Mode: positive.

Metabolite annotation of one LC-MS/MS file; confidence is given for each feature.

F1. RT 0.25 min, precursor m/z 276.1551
70.0654|278 <C4H8N+>
84.0445|774 <C4H6NO+>
84.0809|1000 <C5H10N+>
96.9219|364
102.0550|238 <C4H8NO2+>
129.1025|646 <C6H13N2O+>
130.0502|423 <C5H8NO3+>
130.0865|447 <C6H12NO2+>
132.1022|236 <C6H14NO2+>
147.1130|294 <C6H15N2O2+>
148.0606|238 <C5H10NO4+>
193.0976|386 <C10H13N2O2+ (CH9NO3 lost)>
241.0820|208
258.1451|332 <C11H20N3O4+ (H2O lost)>
Assignment: Ion C11H22N3O5+, likely [M+H]+ of C11H21N3O5; structure open. Confidence 0.93.
Chance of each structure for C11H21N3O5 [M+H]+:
gamma-Glutamyllysine, NCCCCC(NC(=O)CCC(N)C(=O)O)C(=O)O 21%
lysylglutamic acid, NCCCCC(N)C(=O)NC(CCC(=O)O)C(=O)O 15%
H-Glu-Lys-OH, NCCCCC(NC(=O)C(N)CCC(=O)O)C(=O)O 8%
something else 56%

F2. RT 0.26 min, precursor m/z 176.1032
60.0561|142
70.0654|799 <C4H8N+>
71.0687|43
113.0710|651 <C5H9N2O+ (CH5NO2 lost)>
114.0551|122 <C5H8NO2+ (CH6N2O lost)>
114.0744|39
115.0867|245 <C5H11N2O+ (CH3NO2 lost)>
116.0054|71
116.0707|249 <C5H10NO2+ (*CCCC(N)C(=O)O)>
130.0977|50 <C5H12N3O+ (CH2O2 lost)>
158.0924|40
159.0764|1000 <C6H11N2O3+ (NH3 lost)>
160.0797|71
176.1032|35 <C6H14N3O3+ (precursor)>
Assignment: [M+H]+, C6H13N3O3, NC(=O)NCCCC(N)C(=O)O, Citrulline [level 2]

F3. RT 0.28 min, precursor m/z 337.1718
70.0654|522 <C4H8N+>
110.0602|121 <C6H8NO+>
112.0870|158 <C5H10N3+>
114.0551|165 <C5H8NO2+>
114.1027|125 <C5H12N3+>
159.0764|229 <C6H11N2O3+>
175.1191|161 <C6H15N4O2+>
237.0869|643 <C11H13N2O4+>
254.1134|421 <C11H16N3O4+ (CH9NO3 lost)>
267.0975|185
285.1081|167
303.1187|202
320.1455|130 <C12H22N3O7+ (NH3 lost)>
337.1717|1000 <C12H25N4O7+ (precursor)>
Assignment: Ion C12H25N4O7+, likely [M+H]+ of C12H24N4O7; structure open. Confidence 0.97.

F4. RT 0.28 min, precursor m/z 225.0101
119.0014|50 <C4H4KN2+>
137.0121|277 <C4H6KN2O+ (C3H4OS lost)>
138.0126|31
146.9963|174 <C5H4KN2O+ (C2H6OS lost)>
155.0226|47 <C4H8KN2O2+ (C3H2S lost)>
165.0068|1000 <C5H6KN2O2+ (C2H4S lost)>
166.0074|129
167.0041|83 <C5H8KN2S+ (C2H2O2 lost)>
183.0176|71
225.0101|56 <C7H10KN2O2S+ (precursor)>
Assignment: Ion C7H10KN2O2S+, likely [M+K]+ of C7H10N2O2S; structure open. Confidence 0.99.
Chance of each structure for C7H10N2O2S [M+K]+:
Mafenide, NCc1ccc(S(N)(=O)=O)cc1 33%
5-ethyl-5-methyl-2-sulfanylidene-1,3-diazinane-4,6-dione, CCC1(C)C(=O)NC(=S)NC1=O 3%
something else 64%

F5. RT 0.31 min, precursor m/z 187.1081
70.0654|161 <C4H8N+>
72.0810|75 <C4H10N+>
84.0445|41 <C4H6NO+>
84.0809|49 <C5H10N+>
115.0504|81 <C4H7N2O2+ (C4H8O lost)>
116.0708|1000 <C5H10NO2+ (C3H5NO lost)>
117.0741|57
128.0708|94 <C6H10NO2+ (C2H5NO lost)>
130.0866|40
137.0121|31
142.0865|31
165.0068|61
187.1081|128 <C8H15N2O3+ (precursor)>
Assignment: Ion C8H15N2O3+, likely [M+H]+ of C8H14N2O3; structure open. Likely class: Carboxylic acids and derivatives. Confidence 0.98.
Chance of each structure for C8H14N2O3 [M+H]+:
Alanyl-proline, CC(N)C(=O)N1CCCC1C(=O)O 47%
1-[2-(methylamino)acetyl]pyrrolidine-2-carboxylic acid, CNCC(=O)N1CCCC1C(=O)O 4%
something else 49%

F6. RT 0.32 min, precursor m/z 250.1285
72.0811|231 <C4H10N+>
84.0809|106 <C5H10N+>
118.0864|83 <C5H12NO2+>
131.0580|103
150.0915|80 <C9H12NO+>
168.1020|208 <C9H14NO2+ (CH6O4 lost)>
186.1128|991 <C9H16NO3+ (CH2O2 + H2O lost)>
187.1162|105
204.1233|318 <C9H18NO4+ (CH2O2 lost)>
214.1076|589 <C10H16NO4+ (2 H2O lost)>
215.1109|71
232.1180|1000 <C10H18NO5+ (H2O lost)>
233.1214|109
250.1287|91 <C10H20NO6+ (precursor)>
Assignment: Ion C10H20NO6+, likely [M+H]+ of C10H19NO6; structure open. Confidence 0.99.
Chance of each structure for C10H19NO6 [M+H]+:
CC(C)C(NCC1(O)OCC(O)C1O)C(=O)O (in silico) 14%
CC(C)C(NCC(=O)C(O)C(O)CO)C(=O)O 13%
O=C(O)CCCCNCC1(O)OCC(O)C1O 4%
something else 69%

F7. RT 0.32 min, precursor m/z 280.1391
72.0810|202 <C4H10N+>
81.0336|104 <C5H5O+>
118.0864|220 <C5H12NO2+>
130.0866|158 <C6H12NO2+>
133.0321|130
196.0972|172 <C10H14NO3+ (CH8O4 lost)>
216.1231|466 <C10H18NO4+ (CH2O2 + H2O lost)>
234.1336|149 <C10H20NO5+ (CH2O2 lost)>
244.1180|504 <C11H18NO5+ (2 H2O lost)>
246.0795|404
262.1285|1000 <C11H20NO6+ (H2O lost)>
263.1319|148
264.0900|184
280.1396|100 <C11H22NO7+ (precursor)>
Assignment: Ion C11H22NO7+, likely [M+H]+ of C11H21NO7; structure open. Confidence 0.98.
Chance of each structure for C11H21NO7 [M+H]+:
N-(1-Deoxy-1-fructosyl)valine, CC(C)C(NCC1(O)OC(CO)C(O)C1O)C(=O)O 11%
CC(C)C(NCC(=O)C(O)C(O)C(O)CO)C(=O)O 8%
N-(1-deoxy-fructopyranos-1-yl)-valine betaine, CC(C)C(NCC1(O)OCC(O)C(O)C1O)C(=O)O 5%
something else 76%

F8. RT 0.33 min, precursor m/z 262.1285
60.0812|193 <C3H10N+>
70.0654|193 <C4H8N+>
72.0810|243 <C4H10N+>
84.0809|381 <C5H10N+>
85.0285|1000 <C4H5O2+>
86.0965|235 <C5H12N+>
129.1025|245
130.0865|184 <C6H12NO2+>
200.1285|452 <C10H18NO3+ (CH2O3 lost)>
216.1231|195 <C10H18NO4+ (CH2O2 lost)>
228.1232|209
244.1180|779 <C11H18NO5+ (H2O lost)>
246.1336|422
262.1286|928 <C11H20NO6+ (precursor)>
Assignment: Lipid: CAR 4:1;O2 (C11H19NO6, [M+H]+). The places of the oxygens and of any double bond are not determined. May be an in-source fragment of F7.

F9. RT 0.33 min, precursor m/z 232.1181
69.0702|35
70.0654|39
72.0810|106 <C4H10N+>
86.0965|1000 <C5H12N+>
87.0553|61
116.0707|68 <C5H10NO2+>
120.0657|52 <C4H10NO3+>
127.0868|76
129.1024|59
152.0707|167 <C8H10NO2+ (C2H8O3 lost)>
173.0923|72
186.1128|72 <C9H16NO3+ (CH2O2 lost)>
198.0765|119 <C9H12NO4+ (CH6O lost)>
215.1026|42
Assignment: Composition C10H18NO5+; not identified further. Likely class: Carboxylic acids and derivatives. Confidence 1.00. Co-elutes with F6, which gives this ion as a fragment: possibly formed in the source.

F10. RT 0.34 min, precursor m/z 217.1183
56.0499|92 <C3H6N+>
70.0654|150 <C4H8N+ pyrrolinium (proline/pyrrolidine immonium)>
72.0810|102 <C4H10N+>
74.0603|1000 <C3H8NO+>
84.0445|47 <C4H6NO+>
84.0809|61 <C5H10N+>
86.0965|96 <C5H12N+>
116.0707|873 <C5H10NO2+ (*N1CCCC1C(=O)O)>
117.0740|49
118.0864|165
129.1024|62 <C6H13N2O+ (C3H4O3 lost)>
173.1286|143
199.1081|51 <C9H15N2O3+ (H2O lost)>
217.1183|160 <C9H17N2O4+ (precursor)>
Assignment: Level 2: H-thr-pro-oh | C9H16N2O4 | [M+H]+ | CC(O)C(N)C(=O)N1CCCC1C(=O)O. Class: Carboxylic acids and derivatives.

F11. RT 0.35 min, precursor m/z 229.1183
70.0654|537 <C4H8N+>
72.0810|1000 <C4H10N+>
84.0445|791 <C4H6NO+>
86.0601|560 <C4H8NO+>
98.0601|537 <C5H8NO+>
100.0757|250 <C5H10NO+>
113.0347|360 <C4H5N2O2+>
116.0708|311 <C5H10NO2+>
118.0864|525 <C5H12NO2+>
142.0865|266 <C7H12NO2+ (C3H5NO2 lost)>
183.1132|948 <C9H15N2O2+ (CH2O2 lost)>
184.1085|344
194.0816|558 <C10H12NO3+ (H2O + NH3 lost)>
229.1185|476 <C10H17N2O4+ (precursor)>
Assignment: Composition C10H17N2O4+; not identified further. Likely class: Carboxylic acids and derivatives. Confidence 1.00.

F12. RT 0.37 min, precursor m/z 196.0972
55.0547|293 <C4H7+>
59.0496|43 <C3H7O+>
83.0493|108 <C5H7O+>
96.0444|1000 <C5H6NO+>
97.0478|53
101.0598|612 <C5H9O2+ (C5H5NO lost)>
102.0632|38
196.0973|754 <C10H14NO3+ (precursor)>
Assignment: Composition C10H14NO3+; not identified further. Confidence 0.99.
Chance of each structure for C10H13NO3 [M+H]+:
5-(4-oxo-1-pyridinyl)pentanoic acid, O=C(O)CCCCn1ccc(=O)cc1 14%
O=C([O-])CCCC[n+]1cccc(O)c1 (in silico) 3%
something else 83%

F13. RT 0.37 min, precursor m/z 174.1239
57.0452|181 <C2H5N2+>
71.0606|173 <C3H7N2+>
72.0810|809 <C4H10N+>
86.0601|42 <C4H8NO+ (C3H8N2O lost)>
86.0965|75 <C5H12N+ (C2H4N2O2 lost)>
87.0441|283 <C4H7O2+ (C3H9N3 lost)>
104.0706|181 <C4H10NO2+ (C3H6N2 lost)>
115.0867|39 <C5H11N2O+ (C2H5NO lost)>
118.0864|620 <C5H12NO2+ (C2H4N2 lost)>
128.0708|39 <C6H10NO2+ (CH6N2 lost)>
129.1024|703 <C6H13N2O+ (CH3NO lost)>
143.0817|82 <C6H11N2O2+ (CH5N lost)>
157.0972|46 <C7H13N2O2+ (NH3 lost)>
174.1239|1000 <C7H16N3O2+ (precursor)>
Assignment: Ion C7H16N3O2+, likely [M+H]+ of C7H15N3O2; structure open. Likely class: Carboxylic acids and derivatives. Confidence 0.81.
Chance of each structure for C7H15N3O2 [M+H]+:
CN=C(N)NC(C(=O)O)C(C)C (in silico) 5%
CN=C(NC)NCCCC(=O)O (in silico) 4%
NIO, CC(=N)NCCCC(N)C(=O)O 4%
something else 87%

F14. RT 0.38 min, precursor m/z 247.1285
72.0811|710 <C4H10N+>
84.0445|552 <C4H6NO+>
86.0965|648 <C5H12N+>
99.0441|298 <C5H7O2+>
102.0550|127 <C4H8NO2+>
118.0864|546 <C5H12NO2+>
132.1022|113 <C6H14NO2+>
158.1176|104 <C8H16NO2+ (C2H3NO3 lost)>
183.1132|1000 <C9H15N2O2+ (CH2O2 + H2O lost)>
184.1166|107
200.1286|206
204.1233|122 <C9H18NO4+ (HNCO lost)>
228.1231|102
229.1182|518 <C10H17N2O4+ (H2O lost)>
Assignment: Ion C10H19N2O5+, likely [M+H]+ of C10H18N2O5; structure open. Likely class: Carboxylic acids and derivatives. Confidence 1.00.
Chance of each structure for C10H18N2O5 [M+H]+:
H-glu-val-oh, CC(C)C(NC(=O)C(N)CCC(=O)O)C(=O)O 49%
gamma-glutamylvaline, CC(C)C(NC(=O)CCC(N)C(=O)O)C(=O)O 9%
something else 42%

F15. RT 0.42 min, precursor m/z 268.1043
60.0448|34
84.0809|31
99.0442|33
117.0548|71 <C5H9O3+>
136.0621|59 <C5H6N5+>
136.0762|34
137.0461|577 <C5H5N4O+>
152.0569|1000 <C5H6N5O+>
153.0409|152 <C5H5N4O2+>
153.0603|51
165.0548|38
182.0817|58
211.1081|40
Assignment: Ion C10H14N5O4+, likely [M+H]+ of C10H13N5O4; structure open. Likely class: Purine nucleosides. Confidence 0.99.
Chance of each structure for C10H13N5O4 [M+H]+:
2'-Deoxyguanosine, N=c1nc(O)c2ncn(C3CC(O)C(CO)O3)c2[nH]1 22%
O=c1[nH]c(NC2CC(O)C(CO)O2)nc2nc[nH]c12 6%
something else 72%

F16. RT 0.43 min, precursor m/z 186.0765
84.0445|98 <C4H6NO+>
84.0809|158 <C5H10N+>
86.0965|509 <C5H12N+ (C3O4 lost)>
112.0758|210 <C6H10NO+ (C2H2O3 lost)>
114.0551|78 <C5H8NO2+ (C3H4O2 lost)>
126.0552|87 <C6H8NO2+ (C2H4O2 lost)>
129.1024|135
130.0865|166 <C6H12NO2+ (C2O2 lost)>
140.0709|1000 <C7H10NO2+ (CH2O2 lost)>
141.0741|80
142.1229|313
147.1130|125
170.0811|96
186.0764|151 <C8H12NO4+ (precursor)>
Assignment: Composition C8H12NO4+; not identified further. Confidence 1.00.
Chance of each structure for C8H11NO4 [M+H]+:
1-(2-oxopropanoyl)pyrrolidine-2-carboxylic acid, CC(=O)C(=O)N1CCCC1C(=O)O 23%
something else 77%

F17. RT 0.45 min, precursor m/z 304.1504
72.0810|104 <C4H10N+>
75.0555|146 <C2H7N2O+>
84.0445|43 <C4H6NO+>
84.0809|67 <C5H10N+>
86.0965|348 <C5H12N+>
110.0714|40 <C5H8N3+>
118.0864|70 <C5H12NO2+>
129.1025|42 <C6H13N2O+>
141.0661|110 <C6H9N2O2+>
143.1181|1000 <C7H15N2O+>
144.1213|73
159.0765|103 <C6H11N2O3+>
171.1129|171 <C8H15N2O2+>
187.0716|61 <C7H11N2O4+>
Assignment: Ion C12H22N3O6+, likely [M+H]+ of C12H21N3O6; structure open. Confidence 0.99.
Chance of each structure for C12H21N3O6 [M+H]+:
Gly-Ile-Asp, CCC(C)C(NC(=O)CN)C(=O)NC(CC(=O)O)C(=O)O 9%
Gly-Leu-Asp, CC(C)CC(NC(=O)CN)C(=O)NC(CC(=O)O)C(=O)O 4%
something else 87%

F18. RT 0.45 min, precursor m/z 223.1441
55.0547|518 <C4H7+>
70.0654|134 <C4H8N+>
83.0493|182 <C5H7O+>
88.0758|142 <C4H10NO+>
101.0598|915 <C5H9O2+>
123.0919|1000 <C7H11N2+>
137.0461|142
155.9748|184
178.0727|315
178.0864|327 <C10H12NO2+ (C2H7N lost)>
205.0976|164
206.0814|260
206.0925|191
223.1441|936 <C12H19N2O2+ (precursor)>
Assignment: Composition C12H19N2O2+; not identified further. Confidence 0.96.

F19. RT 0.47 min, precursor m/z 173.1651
70.0654|93 <C4H8N+>
71.0494|102 <C4H7O+>
72.0810|226 <C4H10N+>
86.0965|890 <C5H12N+ (C4H9NO lost)>
97.0649|90
100.0758|108 <C5H10NO+ (C4H11N lost)>
100.1121|81 <C6H14N+ (C3H7NO lost)>
114.0915|1000 <C6H12NO+ (C3H9N lost)>
128.0708|141
128.1072|305 <C7H14NO+ (C2H7N lost)>
128.9510|158
131.1182|485 <C6H15N2O+ (C3H6 lost)>
156.1384|344 <C9H18NO+ (NH3 lost)>
173.1651|423 <C9H21N2O+ (precursor)>
Assignment: Ion C9H21N2O+, likely [M+H]+ of C9H20N2O; structure open. Likely class: Carboximidic acids and derivatives. Confidence 0.94.

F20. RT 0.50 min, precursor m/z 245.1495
72.0810|123 <C4H10N+>
86.0965|280 <C5H12N+>
100.0757|299 <C5H10NO+>
101.0598|146 <C5H9O2+>
118.0864|233 <C5H12NO2+>
120.0810|90 <C8H10N+>
141.1025|115 <C7H13N2O+>
143.1181|373 <C7H15N2O+>
166.0864|128 <C9H12NO2+ (C2H9NO2 lost)>
181.0973|87 <C9H13N2O2+ (C2H8O2 lost)>
187.1079|88 <C8H15N2O3+ (C3H6O lost)>
200.1285|78 <C10H18NO3+ (CH3NO lost)>
212.0920|100
245.1496|1000 <C11H21N2O4+ (precursor)>
Assignment: Composition C11H21N2O4+; not identified further. Likely class: Carboxylic acids and derivatives. Confidence 0.99.

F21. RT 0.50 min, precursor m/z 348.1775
72.0811|252 <C4H10N+>
74.0603|166 <C3H8NO+>
84.0809|164 <C5H10N+>
86.0965|1000 <C5H12N+>
101.0711|157 <C4H9N2O+>
136.0622|205
148.0607|166 <C5H10NO4+>
150.0915|508 <C9H12NO+>
173.1287|852 <C8H17N2O2+>
186.1128|410 <C9H16NO3+>
187.1445|682 <C9H19N2O2+>
201.1237|259 <C9H17N2O3+>
215.1391|139 <C10H19N2O3+>
295.1653|716
Assignment: Ion C14H26N3O7+, likely [M+H]+ of C14H25N3O7; structure open. Confidence 0.99.

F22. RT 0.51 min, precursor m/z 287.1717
70.0654|306 <C4H8N+>
72.0810|743 <C4H10N+>
86.0965|1000 <C5H12N+>
113.0598|252 <C6H9O2+>
116.0707|332 <C5H10NO2+>
127.0393|145 <C6H7O3+>
158.0925|190 <C6H12N3O2+>
171.1492|294 <C9H19N2O+>
175.1080|178 <C7H15N2O3+>
175.1191|231 <C6H15N4O2+>
185.1651|578 <C10H21N2O+>
199.1447|105 <C10H19N2O2+ (C2H4N2O2 lost)>
213.1601|201 <C11H21N2O2+ (CH2N2O2 lost)>
287.1720|695 <C12H23N4O4+ (precursor)>
Assignment: Ion C12H23N4O4+, likely [M+H]+ of C12H22N4O4; structure open. Confidence 0.75.

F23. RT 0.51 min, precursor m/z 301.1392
70.0654|468 <C4H8N+>
72.0810|179 <C4H10N+>
84.0445|224 <C4H6NO+>
84.0809|211 <C5H10N+>
86.0965|428 <C5H12N+>
98.0601|252 <C5H8NO+>
116.0707|806 <C5H10NO2+>
128.0708|903 <C6H10NO2+>
140.0709|456 <C7H10NO2+>
200.1398|161
227.1026|313 <C10H15N2O4+ (C3H6O2 lost)>
283.1288|1000 <C13H19N2O5+ (H2O lost)>
284.1327|148
301.1386|190 <C13H21N2O6+ (precursor)>
Assignment: Ion C13H21N2O6+, likely [M+H]+ of C13H20N2O6; structure open. Confidence 0.81.

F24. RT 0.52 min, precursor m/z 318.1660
72.0811|127 <C4H10N+>
75.0555|115 <C2H7N2O+>
86.0965|1000 <C5H12N+>
102.0550|98 <C4H8NO2+>
130.0502|117 <C5H8NO3+>
141.0550|172 <C7H9O3+>
143.1181|799 <C7H15N2O+>
148.0606|350 <C5H10NO4+>
157.1336|373 <C8H17N2O+>
171.1129|116 <C8H15N2O2+>
173.1286|147 <C8H17N2O2+>
185.1289|88 <C9H17N2O2+>
185.1652|134 <C10H21N2O+>
197.1289|81 <C10H17N2O2+>
Assignment: Ion C13H24N3O6+, likely [M+H]+ of C13H23N3O6; structure open. Likely class: Polypeptides. Confidence 0.99.

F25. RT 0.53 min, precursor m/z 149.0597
56.0500|63
79.0544|362 <C6H7+ (C3H2O2 lost)>
84.0445|705
85.0478|62
93.0699|71 <C7H9+ (C2O2 lost)>
102.0550|227
103.0543|1000 <C8H7+ (CH2O2 lost)>
104.0529|46
104.0576|93
107.0492|495 <C7H7O+ (C2H2O lost)>
128.0195|95
130.0502|203
131.0494|116 <C9H7O+ (H2O lost)>
149.0598|87 <C9H9O2+ (precursor)>
Assignment: Ion C9H9O2+, likely [M+H]+ of C9H8O2; structure open. Confidence 0.99.

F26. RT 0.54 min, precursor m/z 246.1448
69.0702|216 <C5H9+>
86.0965|618 <C5H12N+>
87.0554|521 <C3H7N2O+>
98.0237|176 <C4H4NO2+>
116.0708|174 <C5H10NO2+>
132.1022|246 <C6H14NO2+>
141.1025|661 <C7H13N2O+>
143.1181|344 <C7H15N2O+>
166.0864|1000 <C9H12NO2+ (CH8N2O2 lost)>
187.1080|555 <C8H15N2O3+ (C2H5NO lost)>
200.1398|337 <C9H18N3O2+ (CH2O2 lost)>
212.0920|998
229.1183|423 <C10H17N2O4+ (NH3 lost)>
246.1446|803 <C10H20N3O4+ (precursor)>
Assignment: Ion C10H20N3O4+, likely [M+H]+ of C10H19N3O4; structure open. Likely class: Carboxylic acids and derivatives. Confidence 0.97.
Chance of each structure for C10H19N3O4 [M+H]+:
Asparaginyl-Isoleucine, CCC(C)C(NC(=O)C(N)CC(N)=O)C(=O)O 18%
Asn-Leu, CC(C)CC(NC(=O)C(N)CC(N)=O)C(=O)O 4%
something else 78%

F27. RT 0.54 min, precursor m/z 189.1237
69.0702|40 <C5H9+>
75.0555|246 <C2H7N2O+>
86.0965|1000 <C5H12N+>
87.0998|56
132.1021|472 <C6H14NO2+ (C2H3NO lost)>
143.1181|706 <C7H15N2O+ (CH2O2 lost)>
144.1213|56
Assignment: Ion C8H17N2O3+, likely [M+H]+ of C8H16N2O3; structure open. Likely class: Carboxylic acids and derivatives. Confidence 0.97.
Chance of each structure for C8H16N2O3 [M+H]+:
Gly-Ile, CCC(C)C(NC(=O)CN)C(=O)O 15%
Gly-Leu, CC(C)CC(NC(=O)CN)C(=O)O 12%
something else 73%

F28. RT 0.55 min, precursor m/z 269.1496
55.0547|48 <C4H7+>
69.0450|168 <C3H5N2+>
70.0654|17 <C4H8N+>
83.0491|15 <C5H7O+>
84.0808|10 <C5H10N+>
101.0598|107 <C5H9O2+>
116.0708|11 <C5H10NO2+>
153.0408|65
155.0429|19
169.0972|231 <C8H13N2O2+>
170.1003|21
211.1081|19 <C10H15N2O3+ (C3H6O lost)>
251.1388|11 <C13H19N2O3+ (H2O lost)>
269.1495|1000 <C13H21N2O4+ (precursor)>
Assignment: Ion formula probably C13H21N2O4+. Confidence 0.69.
Chance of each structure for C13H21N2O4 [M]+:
O=C(O)CCCCn1cc[n+](CCCCC(=O)O)c1 (in silico) 17%
something else 83%

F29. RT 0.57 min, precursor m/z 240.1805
70.0654|294
83.0605|95
89.0597|542 <C4H9O2+>
101.0597|98 <C5H9O2+>
112.0370|122
112.0871|152
122.0602|148
133.0862|335
140.0710|96
155.0929|391
195.1232|1000 <C8H19O5+ (C2H7N lost)>
196.1262|103
222.1124|104
224.0895|127
Assignment: Composition C10H26NO5+; not identified further. Likely class: Organooxygen compounds. Confidence 0.93.

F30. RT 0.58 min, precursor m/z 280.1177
55.0547|192 <C4H7+>
72.0810|643 <C4H10N+>
91.0542|214 <C7H7+>
101.0599|300 <C5H9O2+>
120.0810|962 <C8H10N+>
122.0716|191
123.0792|384
131.0582|234
132.0810|245 <C9H10N+>
156.0811|188 <C11H10N+>
216.1021|212 <C13H14NO2+ (CH2O2 + H2O lost)>
234.1125|1000 <C13H16NO3+ (CH2O2 lost)>
262.1075|877 <C14H16NO4+ (H2O lost)>
280.1176|741 <C14H18NO5+ (precursor)>
Assignment: Composition C14H18NO5+; not identified further. Likely class: Carboxylic acids and derivatives. Confidence 0.99.
